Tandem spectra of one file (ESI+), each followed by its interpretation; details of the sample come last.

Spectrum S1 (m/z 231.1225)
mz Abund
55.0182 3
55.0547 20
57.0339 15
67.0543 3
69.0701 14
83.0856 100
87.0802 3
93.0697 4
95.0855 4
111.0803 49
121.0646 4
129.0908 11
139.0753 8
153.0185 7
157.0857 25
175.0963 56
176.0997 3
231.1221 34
Fragment formulas: 175.0963 C8H15O4+, 111.0803 C7H11O+, 83.0856 C6H11+. The ion is C11H19O5+. Confidence 0.99. RT = 2.7 min.
Candidates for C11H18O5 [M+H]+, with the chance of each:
  8-(oxiran-2-ylmethoxy)-8-oxooctanoic acid, O=C(O)CCCCCCC(=O)OCC1CO1: 24%
  O=C1CCCCCCC(=O)OC(CO)CO1 (in silico): 3%
  other: 73%

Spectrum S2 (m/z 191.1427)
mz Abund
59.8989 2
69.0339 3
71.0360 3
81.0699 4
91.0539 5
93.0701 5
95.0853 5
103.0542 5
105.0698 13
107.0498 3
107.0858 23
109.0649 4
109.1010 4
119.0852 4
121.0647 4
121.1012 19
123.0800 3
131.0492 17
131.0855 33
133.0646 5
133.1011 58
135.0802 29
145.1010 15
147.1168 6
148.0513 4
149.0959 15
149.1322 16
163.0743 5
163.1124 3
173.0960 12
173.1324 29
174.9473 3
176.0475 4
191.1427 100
The ion is C13H19O+. Confidence 1.00. RT = 2.7 min

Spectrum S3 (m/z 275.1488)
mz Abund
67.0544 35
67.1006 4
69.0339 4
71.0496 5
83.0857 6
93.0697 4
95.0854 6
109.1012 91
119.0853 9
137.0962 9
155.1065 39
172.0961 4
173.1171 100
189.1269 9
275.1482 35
Assigned ions: 173.1171 C9H17O3+, 155.1065 C9H15O2+, 137.0962 C9H13O+, 119.0853 C9H11+, 109.1012 C8H13+, 67.0544 C5H7+. Best ion formula, uncertain: C13H23O6+. Confidence 0.88. RT = 2.9 min

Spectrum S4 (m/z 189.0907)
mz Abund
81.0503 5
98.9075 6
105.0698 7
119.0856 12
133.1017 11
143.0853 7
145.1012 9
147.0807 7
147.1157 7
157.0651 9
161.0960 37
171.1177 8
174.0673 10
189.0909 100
The ion is C12H13O2+. Confidence 1.00. RT = 2.8 min

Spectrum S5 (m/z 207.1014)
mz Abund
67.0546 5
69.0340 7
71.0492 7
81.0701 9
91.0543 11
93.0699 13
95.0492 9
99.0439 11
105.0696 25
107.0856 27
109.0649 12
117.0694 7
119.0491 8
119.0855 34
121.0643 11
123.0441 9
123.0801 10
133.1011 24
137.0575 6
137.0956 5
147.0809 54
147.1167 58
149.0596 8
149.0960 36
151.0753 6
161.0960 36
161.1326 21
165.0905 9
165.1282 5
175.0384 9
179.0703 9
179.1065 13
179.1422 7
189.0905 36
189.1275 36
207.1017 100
The ion is C12H15O3+. Confidence 1.00. RT = 2.9 min

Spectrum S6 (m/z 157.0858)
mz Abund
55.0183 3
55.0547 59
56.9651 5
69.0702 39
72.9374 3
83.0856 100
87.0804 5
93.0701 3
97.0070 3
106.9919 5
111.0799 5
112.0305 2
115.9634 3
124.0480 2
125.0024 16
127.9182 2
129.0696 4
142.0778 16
The ion is C8H13O3+. May be an in-source fragment. Confidence 1.00. RT = 2.7 min

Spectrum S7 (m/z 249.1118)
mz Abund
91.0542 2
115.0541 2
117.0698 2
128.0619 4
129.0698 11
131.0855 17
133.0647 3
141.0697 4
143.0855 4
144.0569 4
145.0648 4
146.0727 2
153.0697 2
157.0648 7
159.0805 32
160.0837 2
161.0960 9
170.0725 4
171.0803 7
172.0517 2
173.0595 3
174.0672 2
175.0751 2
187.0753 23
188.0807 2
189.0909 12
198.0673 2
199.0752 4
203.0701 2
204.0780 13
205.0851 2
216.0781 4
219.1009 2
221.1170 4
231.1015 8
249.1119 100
Main product ions: 189.0909 C12H13O2+, 187.0753 C12H11O2+, 159.0805 C11H11O+, 131.0855 C10H11+. The ion is C14H17O4+. Confidence 1.00. RT = 2.9 min

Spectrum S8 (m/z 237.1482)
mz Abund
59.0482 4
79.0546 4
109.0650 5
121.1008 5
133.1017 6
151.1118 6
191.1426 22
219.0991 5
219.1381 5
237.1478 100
Fragments: 219.1381 C14H19O2+, 191.1426 C13H19O+, 151.1118 C10H15O+, 133.1017 C10H13+, 121.1008 C9H13+, 109.0650 C7H9O+. C14H21O3+; most likely C14H20O3 as [M+H]+. No structure assigned. Confidence 0.74. RT = 2.8 min.
Candidates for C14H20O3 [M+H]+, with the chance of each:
  (3-hydroxy-1-adamantyl) 2-methylprop-2-enoate, C=C(C)C(=O)OC12CC3CC(CC(O)(C3)C1)C2: 48%
  (2-hydroxy-2-adamantyl) 2-methylprop-2-enoate, C=C(C)C(=O)OC1(O)C2CC3CC(C2)CC1C3: 7%
  (1-hydroxy-2-adamantyl) 2-methylprop-2-enoate, C=C(C)C(=O)OC1C2CC3CC(C2)CC1(O)C3: 6%
  other: 39%

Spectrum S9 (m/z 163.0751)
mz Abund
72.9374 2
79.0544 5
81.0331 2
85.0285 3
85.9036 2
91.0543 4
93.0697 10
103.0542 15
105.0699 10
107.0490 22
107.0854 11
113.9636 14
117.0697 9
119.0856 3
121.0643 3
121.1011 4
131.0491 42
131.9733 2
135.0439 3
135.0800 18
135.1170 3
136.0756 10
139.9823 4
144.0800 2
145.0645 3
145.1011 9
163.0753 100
Main product ions: 135.0800 C9H11O+, 131.0491 C9H7O+, 107.0490 C7H7O+, 103.0542 C8H7+. The ion is C10H11O2+. Confidence 1.00. RT = 2.8 min

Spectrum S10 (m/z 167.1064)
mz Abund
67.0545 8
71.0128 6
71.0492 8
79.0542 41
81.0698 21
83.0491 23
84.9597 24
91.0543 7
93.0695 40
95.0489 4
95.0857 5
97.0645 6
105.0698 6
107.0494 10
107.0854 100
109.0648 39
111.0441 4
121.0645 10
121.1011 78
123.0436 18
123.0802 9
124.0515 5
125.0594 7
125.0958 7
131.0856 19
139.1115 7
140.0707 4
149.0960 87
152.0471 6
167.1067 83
The ion is C10H15O2+. Confidence 1.00. RT = 2.7 min

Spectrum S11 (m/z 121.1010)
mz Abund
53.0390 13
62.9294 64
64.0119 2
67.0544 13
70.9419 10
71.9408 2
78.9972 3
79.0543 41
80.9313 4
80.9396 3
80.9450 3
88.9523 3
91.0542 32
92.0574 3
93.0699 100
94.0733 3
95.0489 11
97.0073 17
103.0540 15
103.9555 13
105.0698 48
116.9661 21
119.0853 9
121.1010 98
The ion is C9H13+. Confidence 1.00. RT = 2.7 min

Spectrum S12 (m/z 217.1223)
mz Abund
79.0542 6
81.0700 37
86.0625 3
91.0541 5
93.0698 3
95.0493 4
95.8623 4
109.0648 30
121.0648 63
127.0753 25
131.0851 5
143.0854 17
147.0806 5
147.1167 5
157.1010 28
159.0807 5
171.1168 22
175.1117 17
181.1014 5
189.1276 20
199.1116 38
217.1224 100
The ion is C14H17O2+. Confidence 0.99. RT = 2.9 min

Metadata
Organism: Homo sapiens
Acquired on: Q Exactive
This injection: extract: ethanol-water (9:1); treatment: sleep restriction/sleep loss; material: stool; time: visit 2; method: C18 reverse phase, positive mode, Q Exactive
Study: ONR Primary - Stool
